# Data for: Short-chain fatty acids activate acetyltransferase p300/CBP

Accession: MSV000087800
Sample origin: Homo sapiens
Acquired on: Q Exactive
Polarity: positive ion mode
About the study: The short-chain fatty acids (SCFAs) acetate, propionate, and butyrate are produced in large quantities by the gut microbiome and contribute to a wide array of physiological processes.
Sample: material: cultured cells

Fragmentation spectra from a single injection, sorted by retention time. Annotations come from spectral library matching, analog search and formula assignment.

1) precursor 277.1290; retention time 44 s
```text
(105.019 43) (C3H5O4+),
(115.040 45) (C5H7O3+),
(129.019 66),
(133.050 148),
(157.050 999),
(158.053 74)
```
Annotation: C12H20O7, seen as [M+H]+. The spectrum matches Triethyl citrate, CCOC(=O)CC(O)(CC(=O)OCC)C(=O)OCC (MSI level 2).

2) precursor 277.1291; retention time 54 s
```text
(105.019 40) (C3H5O4+),
(115.040 48) (C5H7O3+),
(129.019 70),
(133.050 136),
(157.050 999),
(158.053 75)
```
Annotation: [M+H]+ of Triethyl citrate (C12H20O7); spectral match. CCOC(=O)CC(O)(CC(=O)OCC)C(=O)OCC

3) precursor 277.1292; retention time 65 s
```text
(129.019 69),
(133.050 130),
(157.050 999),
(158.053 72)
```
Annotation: Neutral formula C12H20O7 ([M+H]+); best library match Triethyl citrate, SMILES CCOC(=O)CC(O)(CC(=O)OCC)C(=O)OCC.

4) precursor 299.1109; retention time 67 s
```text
(92.047 5),
(211.058 109) (C8H12NaO5+),
(225.074 43) (C9H14NaO5+),
(271.079 59) (C10H16NaO7+),
(299.111 999) (C12H20NaO7+ precursor)
```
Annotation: [M+Na]+ of C12H20O7: Triethyl citrate, CCOC(=O)CC(O)(CC(=O)OCC)C(=O)OCC. Class: Carboxylic acids and derivatives.
Chance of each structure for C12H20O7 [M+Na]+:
Triethyl citrate, CCOC(=O)CC(O)(CC(=O)OCC)C(=O)OCC: 93%
none of these: 7%

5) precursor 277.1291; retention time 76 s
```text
(105.019 43) (C3H5O4+),
(129.019 71),
(133.050 129),
(157.050 999),
(158.053 71)
```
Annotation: Putatively Triethyl citrate (C12H20O7, [M+H]+): CCOC(=O)CC(O)(CC(=O)OCC)C(=O)OCC Regioisomers cannot be ruled out by MS2. Class: Organic acids and derivatives / Carboxylic acids and derivatives.

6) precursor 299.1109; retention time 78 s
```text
(211.059 113) (C8H12NaO5+),
(212.062 10),
(225.074 46) (C9H14NaO5+),
(271.080 77) (C10H16NaO7+),
(299.111 999) (C12H20NaO7+ precursor)
```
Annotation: [M+Na]+ of C12H20O7: Triethyl citrate, CCOC(=O)CC(O)(CC(=O)OCC)C(=O)OCC.
Chance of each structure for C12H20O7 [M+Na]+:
Triethyl citrate, CCOC(=O)CC(O)(CC(=O)OCC)C(=O)OCC: 93%
none of these: 7%

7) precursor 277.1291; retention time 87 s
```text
(115.040 42) (C5H7O3+),
(129.019 71),
(133.050 132),
(157.050 999),
(158.053 64)
```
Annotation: Neutral formula C12H20O7 ([M+H]+); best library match Triethyl citrate, SMILES CCOC(=O)CC(O)(CC(=O)OCC)C(=O)OCC.

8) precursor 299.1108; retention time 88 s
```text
(179.032 10) (C7H8NaO4+),
(211.058 101) (C8H12NaO5+),
(225.074 51) (C9H14NaO5+),
(239.986 5),
(271.080 67) (C10H16NaO7+),
(272.083 5),
(299.111 999) (C12H20NaO7+ precursor)
```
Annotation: [M+Na]+ of C12H20O7: Triethyl citrate, CCOC(=O)CC(O)(CC(=O)OCC)C(=O)OCC. Class: Carboxylic acids and derivatives.
Chance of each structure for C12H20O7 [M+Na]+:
Triethyl citrate, CCOC(=O)CC(O)(CC(=O)OCC)C(=O)OCC: 93%
none of these: 7%

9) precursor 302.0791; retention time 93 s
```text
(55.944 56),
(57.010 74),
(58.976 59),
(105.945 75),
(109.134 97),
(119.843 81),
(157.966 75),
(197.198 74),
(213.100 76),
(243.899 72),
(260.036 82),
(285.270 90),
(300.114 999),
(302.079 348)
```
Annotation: Not annotated.

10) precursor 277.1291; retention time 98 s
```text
(105.019 40) (C3H5O4+),
(129.019 69),
(133.050 132),
(157.050 999),
(158.053 74)
```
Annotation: [M+H]+ of Triethyl citrate (C12H20O7); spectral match. O(CC)C(=O)CC(O)(CC(=O)OCC)C(=O)OCC. Belongs to Organic acids and derivatives > Carboxylic acids and derivatives.

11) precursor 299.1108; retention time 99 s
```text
(211.059 112) (C8H12NaO5+),
(225.074 31) (C9H14NaO5+),
(271.080 75) (C10H16NaO7+),
(272.084 9),
(299.111 999) (C12H20NaO7+ precursor)
```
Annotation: [M+Na]+ of C12H20O7: Triethyl citrate, CCOC(=O)CC(O)(CC(=O)OCC)C(=O)OCC. Class: Carboxylic acids and derivatives.
Chance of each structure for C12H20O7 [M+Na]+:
Triethyl citrate, CCOC(=O)CC(O)(CC(=O)OCC)C(=O)OCC: 93%
none of these: 7%

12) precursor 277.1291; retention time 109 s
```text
(105.019 41) (C3H5O4+),
(129.019 67),
(133.050 139),
(157.050 999),
(158.053 77)
```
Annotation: Triethyl citrate, C12H20O7, [M+H]+, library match (level 2). SMILES CCOC(=O)CC(O)(CC(=O)OCC)C(=O)OCC

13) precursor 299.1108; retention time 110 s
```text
(92.049 5),
(179.032 6) (C7H8NaO4+),
(211.059 113) (C8H12NaO5+),
(225.074 48) (C9H14NaO5+),
(271.080 64) (C10H16NaO7+),
(272.083 6),
(299.111 999) (C12H20NaO7+ precursor)
```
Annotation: [M+Na]+ of C12H20O7: Triethyl citrate, CCOC(=O)CC(O)(CC(=O)OCC)C(=O)OCC. Class: Carboxylic acids and derivatives.
Chance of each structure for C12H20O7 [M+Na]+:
Triethyl citrate, CCOC(=O)CC(O)(CC(=O)OCC)C(=O)OCC: 93%
none of these: 7%

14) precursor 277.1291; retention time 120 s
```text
(105.019 41) (C3H5O4+),
(129.019 72),
(133.050 125),
(157.050 999),
(158.053 76)
```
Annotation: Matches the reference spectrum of Triethyl citrate. Formula C12H20O7, ion [M+H]+, structure CCOC(=O)CC(O)(CC(=O)OCC)C(=O)OCC.

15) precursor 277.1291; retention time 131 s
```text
(115.040 42) (C5H7O3+),
(129.019 67),
(133.050 135),
(157.050 999),
(158.053 66)
```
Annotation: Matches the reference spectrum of Triethyl citrate. Formula C12H20O7, ion [M+H]+, structure CCOC(=O)CC(O)(CC(=O)OCC)C(=O)OCC.

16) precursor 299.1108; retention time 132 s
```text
(179.032 6) (C7H8NaO4+),
(211.058 107) (C8H12NaO5+),
(212.062 6),
(225.074 41) (C9H14NaO5+),
(271.080 72) (C10H16NaO7+),
(272.084 8),
(299.111 999) (C12H20NaO7+ precursor)
```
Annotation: [M+Na]+ of C12H20O7: Triethyl citrate, CCOC(=O)CC(O)(CC(=O)OCC)C(=O)OCC. Class: Carboxylic acids and derivatives.
Chance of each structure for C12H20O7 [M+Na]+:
Triethyl citrate, CCOC(=O)CC(O)(CC(=O)OCC)C(=O)OCC: 93%
none of these: 7%

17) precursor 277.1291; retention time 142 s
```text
(105.019 43) (C3H5O4+),
(129.019 74),
(133.050 135),
(157.050 999),
(158.053 72)
```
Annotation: C12H20O7, seen as [M+H]+. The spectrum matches Triethyl citrate, C(C)OC(=O)C(O)(CC(=O)OCC)CC(=O)OCC (MSI level 2).

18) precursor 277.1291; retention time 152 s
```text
(105.019 44) (C3H5O4+),
(115.040 42) (C5H7O3+),
(129.019 66),
(133.050 135),
(157.050 999),
(158.053 72)
```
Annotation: Triethyl citrate, C12H20O7, [M+H]+, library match (level 2). SMILES CCOC(=O)CC(O)(CC(=O)OCC)C(=O)OCC
